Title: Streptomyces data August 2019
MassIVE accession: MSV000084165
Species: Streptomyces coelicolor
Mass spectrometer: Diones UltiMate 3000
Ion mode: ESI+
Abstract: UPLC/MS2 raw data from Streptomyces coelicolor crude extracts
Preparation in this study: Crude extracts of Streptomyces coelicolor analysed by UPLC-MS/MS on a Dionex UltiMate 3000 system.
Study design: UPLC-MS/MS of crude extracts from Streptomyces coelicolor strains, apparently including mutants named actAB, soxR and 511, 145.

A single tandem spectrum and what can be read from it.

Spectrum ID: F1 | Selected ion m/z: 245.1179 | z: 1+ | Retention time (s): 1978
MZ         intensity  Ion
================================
70.0658    5
120.0810   9
171.0802   6          C12H11O+ (C3H6O2 lost)
185.0592   100        C12H9O2+ (C3H8O lost)
199.0750   2
199.1113   3
203.1056   2
217.0860   2
227.1060   9          C15H15O2+ (H2O lost)
//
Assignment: Ion formula C15H17O3+; adduct and structure open.
